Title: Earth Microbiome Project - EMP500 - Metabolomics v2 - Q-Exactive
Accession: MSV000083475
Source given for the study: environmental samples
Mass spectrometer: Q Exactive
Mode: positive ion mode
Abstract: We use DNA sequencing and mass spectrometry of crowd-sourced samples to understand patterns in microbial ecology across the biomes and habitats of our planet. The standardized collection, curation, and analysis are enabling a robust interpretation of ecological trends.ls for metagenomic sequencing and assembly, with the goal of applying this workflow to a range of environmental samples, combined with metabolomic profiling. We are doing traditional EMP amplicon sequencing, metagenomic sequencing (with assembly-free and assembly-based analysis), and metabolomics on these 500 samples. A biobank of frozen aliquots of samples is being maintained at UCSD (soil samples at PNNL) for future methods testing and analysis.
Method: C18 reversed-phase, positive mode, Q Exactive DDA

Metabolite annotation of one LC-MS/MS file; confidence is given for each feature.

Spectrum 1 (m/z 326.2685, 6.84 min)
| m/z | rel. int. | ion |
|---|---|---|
| 55.055 | 5 | C4H7+ |
| 57.070 | 7 | C4H9+ |
| 67.055 | 7 | C5H7+ |
| 69.070 | 19 | C5H9+ |
| 76.039 | 100 | C2H6NO2+ |
| 79.055 | 5 | C6H7+ |
| 81.070 | 17 | C6H9+ |
| 83.085 | 13 | C6H11+ |
| 93.070 | 5 | C7H9+ |
| 95.085 | 15 | C7H11+ |
| 97.065 | 4 | C6H9O+ |
| 97.101 | 15 | C7H13+ |
| 107.085 | 6 | C8H11+ |
| 109.101 | 6 | C8H13+ |
| 111.117 | 7 | C8H15+ |
| 121.101 | 18 | C9H13+ |
| 123.117 | 6 | C9H15+ |
| 135.116 | 12 | C10H15+ |
| 149.132 | 7 | C11H17+ |
| 233.226 | 10 | C17H29+ (loss of C2H7NO3) |
| 326.269 | 27 | C19H36NO3+ precursor |
ID: The ion is C19H36NO3+.

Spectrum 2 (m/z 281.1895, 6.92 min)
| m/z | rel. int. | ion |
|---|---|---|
| 171.080 | 10 | C12H11O+ |
| 179.085 | 6 | C14H11+ |
| 183.080 | 32 | C13H11O+ (loss of C7H14) |
| 195.080 | 8 | C14H11O+ (loss of C6H14) |
| 195.116 | 25 | C15H15+ (loss of C5H10O) |
| 197.096 | 23 | C14H13O+ (loss of C6H12) |
| 197.132 | 8 | C15H17+ (loss of C5H8O) |
| 206.108 | 4 |  |
| 213.127 | 29 | C15H17O+ (loss of C5H8) |
| 221.132 | 100 | C17H17+ (loss of C3H8O) |
| 225.127 | 18 | C16H17O+ (loss of C4H8) |
| 238.135 | 10 |  |
| 239.143 | 88 | C17H19O+ (loss of C3H6) |
| 263.179 | 25 | C20H23+ (loss of H2O) |
| 281.189 | 45 | C20H25O+ precursor |
ID: The ion is C20H25O+.

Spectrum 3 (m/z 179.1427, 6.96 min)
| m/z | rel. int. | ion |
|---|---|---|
| 53.039 | 27 | C4H5+ |
| 55.018 | 8 | C3H3O+ |
| 55.055 | 24 | C4H7+ |
| 67.054 | 13 | C5H7+ |
| 79.054 | 11 | C6H7+ |
| 81.034 | 100 | C5H5O+ (loss of C7H14) |
| 81.070 | 9 | C6H9+ (loss of C6H10O) |
| 83.049 | 7 | C5H7O+ (loss of C7H12) |
| 91.054 | 4 | C7H7+ (loss of C5H12O) |
| 93.070 | 4 | C7H9+ (loss of C5H10O) |
| 95.049 | 17 | C6H7O+ (loss of C6H12) |
| 95.085 | 10 | C7H11+ (loss of C5H8O) |
| 97.101 | 8 | C7H13+ (loss of C5H6O) |
| 105.070 | 4 | C8H9+ (loss of C4H10O) |
| 179.143 | 4 | C12H19O+ precursor |
ID: The ion is C12H19O+.

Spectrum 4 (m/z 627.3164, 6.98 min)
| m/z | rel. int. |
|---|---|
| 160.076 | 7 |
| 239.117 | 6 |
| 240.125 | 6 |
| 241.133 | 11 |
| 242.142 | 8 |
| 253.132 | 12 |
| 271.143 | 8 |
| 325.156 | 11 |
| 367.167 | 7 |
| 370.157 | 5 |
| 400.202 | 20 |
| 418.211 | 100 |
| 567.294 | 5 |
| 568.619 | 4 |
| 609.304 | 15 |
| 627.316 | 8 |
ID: Unknown.

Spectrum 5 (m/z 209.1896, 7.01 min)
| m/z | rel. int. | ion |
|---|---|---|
| 55.055 | 20 | C4H7+ |
| 57.034 | 7 | C3H5O+ |
| 57.070 | 12 | C4H9+ |
| 67.054 | 16 | C5H7+ |
| 69.070 | 82 | C5H9+ |
| 71.049 | 7 | C4H7O+ |
| 71.086 | 5 | C5H11+ |
| 79.054 | 12 | C6H7+ |
| 81.070 | 33 | C6H9+ |
| 83.086 | 42 | C6H11+ |
| 85.065 | 7 | C5H9O+ |
| 93.070 | 26 | C7H9+ |
| 95.085 | 55 | C7H11+ |
| 97.065 | 8 | C6H9O+ |
| 97.101 | 37 | C7H13+ |
| 99.080 | 8 | C6H11O+ |
| 100.054 | 4 |  |
| 107.085 | 19 | C8H11+ |
| 109.101 | 46 | C8H13+ |
| 111.080 | 12 | C7H11O+ (loss of C7H14) |
| 111.117 | 21 | C8H15+ (loss of C6H10O) |
| 113.095 | 6 | C7H13O+ (loss of C7H12) |
| 117.959 | 6 |  |
| 121.101 | 35 | C9H13+ (loss of C5H12O) |
| 123.117 | 10 | C9H15+ (loss of C5H10O) |
| 125.096 | 8 | C8H13O+ (loss of C6H12) |
| 125.132 | 6 | C9H17+ (loss of C5H8O) |
| 135.117 | 52 | C10H15+ (loss of C4H10O) |
| 139.112 | 6 | C9H15O+ (loss of C5H10) |
| 149.132 | 25 | C11H17+ (loss of C3H8O) |
| 150.066 | 16 |  |
| 153.127 | 5 | C10H17O+ (loss of C4H8) |
| 163.053 | 4 |  |
| 163.181 | 4 |  |
| 191.179 | 69 | C14H23+ (loss of H2O) |
| 209.189 | 100 | C14H25O+ precursor |
ID: The ion is C14H25O+. Class: Fatty Acyls.

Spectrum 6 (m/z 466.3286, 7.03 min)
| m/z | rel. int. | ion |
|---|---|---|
| 84.081 | 10 | C5H10N+ |
| 155.010 | 6 | C3H8O5P+ |
| 294.315 | 100 | C20H40N+ |
| 312.325 | 45 | C20H42NO+ |
| 392.292 | 6 | C20H43NO4P+ (loss of C3H6O2) |
| 448.316 | 15 |  |
| 466.327 | 17 | C23H49NO6P+ precursor |
ID: Ion C23H49NO6P+, likely [M+H]+ of C23H48NO6P; structure open. Class: Glycerophospholipids.

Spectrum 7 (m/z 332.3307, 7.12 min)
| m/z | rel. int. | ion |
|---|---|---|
| 58.066 | 18 | C3H8N+ |
| 67.068 | 4 |  |
| 85.078 | 5 |  |
| 91.054 | 54 | C7H7+ |
| 111.941 | 5 |  |
| 173.860 | 6 |  |
| 240.268 | 23 | C16H34N+ (loss of C7H8) |
| 250.205 | 5 |  |
| 332.331 | 100 | C23H42N+ precursor |
ID: [M]+ of C23H42N: Benzyl-dimethyl-tetradecylammonium, CCCCCCCCCCCCCC[N+](C)(C)Cc1ccccc1, or an isomer much like it.
Chance of each structure for C23H42N [M]+: Benzyl-dimethyl-tetradecylammonium, CCCCCCCCCCCCCC[N+](C)(C)Cc1ccccc1 0.94; other 0.06

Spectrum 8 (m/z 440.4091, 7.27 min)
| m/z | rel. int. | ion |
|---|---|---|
| 60.886 | 6 |  |
| 62.060 | 17 | C2H8NO+ |
| 69.070 | 6 | C5H9+ |
| 81.070 | 11 | C6H9+ |
| 83.085 | 10 | C6H11+ |
| 85.065 | 14 | C5H9O+ |
| 93.070 | 17 | C7H9+ |
| 95.085 | 11 | C7H11+ |
| 102.091 | 29 | C5H12NO+ |
| 105.945 | 7 |  |
| 123.117 | 7 | C9H15+ |
| 125.000 | 6 |  |
| 147.080 | 49 | C10H11O+ |
| 154.998 | 6 |  |
| 194.993 | 7 |  |
| 196.961 | 8 |  |
| 283.263 | 71 | C18H35O2+ |
| 300.289 | 13 | C18H38NO2+ |
| 340.320 | 78 | C21H42NO2+ |
| 440.408 | 100 | C27H54NO3+ precursor |
ID: Ion C27H54NO3+, likely [M+H]+ of C27H53NO3; structure open.
Chance of each structure for C27H53NO3 [M+H]+: CCCCCCCCCCCCCCCC(=O)OCCN1C(C)(C)CC(O)CC1(C)C (in silico) 0.20; other 0.80

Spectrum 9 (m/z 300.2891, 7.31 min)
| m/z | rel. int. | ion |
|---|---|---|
| 57.070 | 7 | C4H9+ |
| 62.060 | 100 | C2H8NO+ |
| 71.086 | 6 | C5H11+ |
| 283.263 | 13 | C18H35O2+ (loss of NH3) |
| 300.290 | 10 | C18H38NO2+ precursor |
ID: [M+H]+, C18H37NO2, CCCCCCCCCCCCCCCC(=O)NCCO, Palmitoylethanolamide [level 2] Chain, branch and double-bond positions are not determined.

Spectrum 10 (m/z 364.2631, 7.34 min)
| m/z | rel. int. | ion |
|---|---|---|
| 86.060 | 100 | C4H8NO+ |
| 98.060 | 7 | C5H8NO+ |
| 119.085 | 30 | C9H11+ |
| 159.117 | 20 | C12H15+ |
| 173.132 | 21 | C13H17+ |
| 364.263 | 43 | C25H34NO+ precursor |
ID: The ion is C25H34NO+.

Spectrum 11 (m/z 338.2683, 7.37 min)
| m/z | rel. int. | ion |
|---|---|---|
| 70.065 | 76 | C4H8N+ |
| 130.086 | 100 | C6H12NO2+ |
| 278.247 | 5 | C18H32NO+ (loss of C2H4O2) |
| 338.269 | 13 | C20H36NO3+ precursor |
ID: The ion is C20H36NO3+.

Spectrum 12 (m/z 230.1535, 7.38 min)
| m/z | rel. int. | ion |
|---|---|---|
| 86.060 | 68 | C4H8NO+ |
| 117.070 | 13 | C9H9+ |
| 119.085 | 41 | C9H11+ |
| 145.101 | 100 | C11H13+ (loss of C4H7NO) |
ID: The ion is C15H20NO+.

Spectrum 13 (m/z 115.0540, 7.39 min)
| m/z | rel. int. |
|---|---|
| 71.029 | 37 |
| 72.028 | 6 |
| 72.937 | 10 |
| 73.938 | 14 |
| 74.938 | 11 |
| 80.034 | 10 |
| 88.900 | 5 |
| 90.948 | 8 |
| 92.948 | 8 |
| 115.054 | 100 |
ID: No confident match or formula.

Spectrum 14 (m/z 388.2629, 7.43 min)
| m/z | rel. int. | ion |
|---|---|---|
| 64.978 | 4 |  |
| 86.060 | 100 | C4H8NO+ |
| 91.054 | 5 | C7H7+ |
| 119.086 | 19 | C9H11+ |
| 129.069 | 16 | C10H9+ |
| 131.085 | 34 | C10H11+ |
| 143.086 | 6 | C11H11+ |
| 145.101 | 44 | C11H13+ |
| 157.101 | 70 | C12H13+ |
| 159.117 | 18 | C12H15+ |
| 171.116 | 21 | C13H15+ |
| 185.132 | 6 | C14H17+ |
| 197.132 | 4 | C15H17+ |
| 215.781 | 4 |  |
| 242.152 | 8 |  |
| 261.165 | 8 |  |
| 388.262 | 38 | C27H34NO+ precursor |
ID: The ion is C27H34NO+.

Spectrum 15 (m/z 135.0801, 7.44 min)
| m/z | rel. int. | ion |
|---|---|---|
| 53.039 | 5 | C4H5+ (loss of C5H6O) |
| 95.049 | 54 | C6H7O+ (loss of C3H4) |
| 105.045 | 5 |  |
| 107.049 | 100 | C7H7O+ (loss of C2H4) |
| 107.085 | 7 | C8H11+ (loss of CO) |
| 135.080 | 48 | C9H11O+ precursor |
ID: The ion is C9H11O+.

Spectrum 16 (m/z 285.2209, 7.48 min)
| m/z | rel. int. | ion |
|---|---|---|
| 52.931 | 7 |  |
| 64.088 | 6 |  |
| 95.086 | 6 | C7H11+ |
| 159.116 | 8 | C12H15+ |
| 183.055 | 8 |  |
| 201.165 | 8 |  |
| 225.163 | 10 | C17H21+ (loss of C3H8O) |
| 226.814 | 7 |  |
| 234.260 | 7 |  |
| 267.211 | 48 | C20H27+ (loss of H2O) |
| 285.220 | 100 | C20H29O+ precursor |
ID: The ion is C20H29O+.
Chance of each structure: Dimethandrolone, CC1CC2(C)C(O)CCC2C2C(C)CC3=CC(=O)CCC3C12 as [M+H-H2O]+ 0.12; CC1C=C(C=C2C(=O)C3(C)CCC2C3(C)C)C=CC1(C)C as [M+H]+ 0.05; other 0.83

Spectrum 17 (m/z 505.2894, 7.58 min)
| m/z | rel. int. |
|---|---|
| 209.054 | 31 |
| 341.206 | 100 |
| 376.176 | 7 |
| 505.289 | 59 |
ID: Not annotated.

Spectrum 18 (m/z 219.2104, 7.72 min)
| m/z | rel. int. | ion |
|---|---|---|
| 55.055 | 8 | C4H7+ |
| 57.070 | 6 | C4H9+ |
| 67.054 | 15 | C5H7+ |
| 69.070 | 14 | C5H9+ |
| 79.054 | 16 | C6H7+ |
| 81.070 | 34 | C6H9+ |
| 82.945 | 5 |  |
| 83.085 | 12 | C6H11+ |
| 93.070 | 35 | C7H9+ |
| 95.085 | 32 | C7H11+ |
| 97.101 | 5 | C7H13+ |
| 107.085 | 37 | C8H11+ |
| 109.101 | 22 | C8H13+ |
| 121.101 | 52 | C9H13+ (loss of C7H14) |
| 123.117 | 15 | C9H15+ (loss of C7H12) |
| 135.117 | 61 | C10H15+ (loss of C6H12) |
| 137.132 | 10 | C10H17+ (loss of C6H10) |
| 149.132 | 44 | C11H17+ (loss of C5H10) |
| 151.148 | 3 | C11H19+ (loss of C5H8) |
| 163.148 | 32 | C12H19+ (loss of C4H8) |
| 177.164 | 11 | C13H21+ (loss of C3H6) |
| 219.210 | 100 | C16H27+ precursor |
ID: The ion is C16H27+.
